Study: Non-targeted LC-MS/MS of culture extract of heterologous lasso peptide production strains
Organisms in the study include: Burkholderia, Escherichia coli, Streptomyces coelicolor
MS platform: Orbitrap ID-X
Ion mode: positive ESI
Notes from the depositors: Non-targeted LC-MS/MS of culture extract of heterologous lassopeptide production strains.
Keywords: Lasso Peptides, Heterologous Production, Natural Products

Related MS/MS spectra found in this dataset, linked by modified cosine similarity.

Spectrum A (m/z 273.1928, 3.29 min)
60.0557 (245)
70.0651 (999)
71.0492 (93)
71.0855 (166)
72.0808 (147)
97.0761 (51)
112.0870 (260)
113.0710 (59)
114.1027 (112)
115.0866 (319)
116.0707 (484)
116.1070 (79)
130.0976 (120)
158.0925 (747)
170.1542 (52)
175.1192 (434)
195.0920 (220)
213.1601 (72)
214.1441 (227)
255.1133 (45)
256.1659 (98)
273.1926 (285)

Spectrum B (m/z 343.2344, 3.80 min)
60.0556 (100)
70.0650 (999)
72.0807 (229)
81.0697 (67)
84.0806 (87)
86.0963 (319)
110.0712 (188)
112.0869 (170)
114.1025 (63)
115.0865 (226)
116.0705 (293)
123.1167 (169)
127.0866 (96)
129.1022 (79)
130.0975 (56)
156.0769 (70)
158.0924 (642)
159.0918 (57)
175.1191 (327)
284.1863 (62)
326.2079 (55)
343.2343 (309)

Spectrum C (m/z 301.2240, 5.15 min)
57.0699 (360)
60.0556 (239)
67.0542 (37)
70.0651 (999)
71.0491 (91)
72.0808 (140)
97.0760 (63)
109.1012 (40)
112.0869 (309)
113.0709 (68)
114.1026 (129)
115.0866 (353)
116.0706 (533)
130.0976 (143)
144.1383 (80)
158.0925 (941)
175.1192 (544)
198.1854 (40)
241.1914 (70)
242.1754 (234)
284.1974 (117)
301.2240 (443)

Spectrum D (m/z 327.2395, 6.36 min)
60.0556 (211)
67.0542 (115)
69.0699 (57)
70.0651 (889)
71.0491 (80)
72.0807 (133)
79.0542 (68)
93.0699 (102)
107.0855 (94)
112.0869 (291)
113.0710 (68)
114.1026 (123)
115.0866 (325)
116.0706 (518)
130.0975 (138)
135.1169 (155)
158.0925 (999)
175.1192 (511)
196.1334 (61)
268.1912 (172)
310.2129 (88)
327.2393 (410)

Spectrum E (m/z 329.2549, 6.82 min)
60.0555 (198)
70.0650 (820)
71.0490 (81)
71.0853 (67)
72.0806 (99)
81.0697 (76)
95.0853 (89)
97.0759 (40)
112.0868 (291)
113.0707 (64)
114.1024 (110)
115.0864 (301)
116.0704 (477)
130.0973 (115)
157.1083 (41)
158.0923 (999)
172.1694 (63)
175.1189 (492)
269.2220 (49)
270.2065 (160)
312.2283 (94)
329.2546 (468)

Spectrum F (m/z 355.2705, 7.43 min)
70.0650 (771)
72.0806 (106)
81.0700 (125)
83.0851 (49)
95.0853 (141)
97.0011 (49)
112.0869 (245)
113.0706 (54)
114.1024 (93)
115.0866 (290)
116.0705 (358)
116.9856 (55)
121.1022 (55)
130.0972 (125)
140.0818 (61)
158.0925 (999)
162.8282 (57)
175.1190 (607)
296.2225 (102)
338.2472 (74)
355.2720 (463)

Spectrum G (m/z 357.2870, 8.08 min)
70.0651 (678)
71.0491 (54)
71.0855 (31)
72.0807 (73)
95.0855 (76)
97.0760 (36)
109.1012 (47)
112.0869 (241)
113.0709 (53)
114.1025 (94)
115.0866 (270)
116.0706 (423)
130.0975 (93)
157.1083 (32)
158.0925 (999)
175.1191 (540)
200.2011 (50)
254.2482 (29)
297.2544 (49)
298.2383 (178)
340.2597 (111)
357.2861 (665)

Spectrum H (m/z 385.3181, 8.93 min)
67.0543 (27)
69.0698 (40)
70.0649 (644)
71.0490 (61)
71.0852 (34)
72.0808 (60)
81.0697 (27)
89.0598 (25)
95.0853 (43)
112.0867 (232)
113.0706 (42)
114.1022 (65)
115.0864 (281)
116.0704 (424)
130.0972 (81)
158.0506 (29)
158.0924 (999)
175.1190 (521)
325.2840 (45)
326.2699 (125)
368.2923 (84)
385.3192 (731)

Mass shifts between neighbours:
E to G: +28.0321, +C2H4
C to E: +28.0310, +C2H4
D to E: +2.0154, +H2
A to E: +56.0621, +C4H8
E to H: +56.0631, +C4H8
E to F: +26.0156, +C2H2
E to B: +13.9795, +O -H2

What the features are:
E: Level 2: C10:0 N-Acyl Arginine | C16H32N4O3 | [M+H]+ | CCCCCCCCCC(=O)NC(CCCN=C(N)N)C(=O)O
G: Neutral formula C18H36N4O3 ([M+H]+); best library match Arg-C12:0, SMILES C(CCCCCCCCCC)C(=O)NC(CCCN=C(N)N)C(=O)O. Chain, branch and double-bond positions are not determined. Class: Organic acids and derivatives > Carboxylic acids and derivatives.
C: C14H29N4O3+; most likely C14H28N4O3 as [M+H]+. No structure assigned. Class: Carboxylic acids and derivatives.
D: C16H31N4O3+; most likely C16H30N4O3 as [M+H]+. No structure assigned. Class: Carboxylic acids and derivatives.
A: C12H24N4O3, seen as [M+H]+. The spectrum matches Arg-C6:0, CCCCCC(=O)NC(CCCNC(=N)N)C(=O)O (MSI level 2).
H: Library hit: C14:0 N-Acyl Arginine; C20H40N4O3; [M+H]+; N(CCCC(NC(=O)CCCCCCCCCCCCC)C(=O)O)=C(N)N. The spectrum does not place double bonds or branches.
F: C18H35N4O3+; most likely C18H34N4O3 as [M+H]+. No structure assigned. Class: Carboxylic acids and derivatives.
B: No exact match. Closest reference: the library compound, CCCCCCC(=O)NC(CCCN=C(N)N)C(=O)O ([M+H]+ 287.2078), shifted by +56.0262 (+C3H4O). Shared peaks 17, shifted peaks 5. That gives C16H30N4O4 ([M+H]+). Treat the relationship as a lead only.
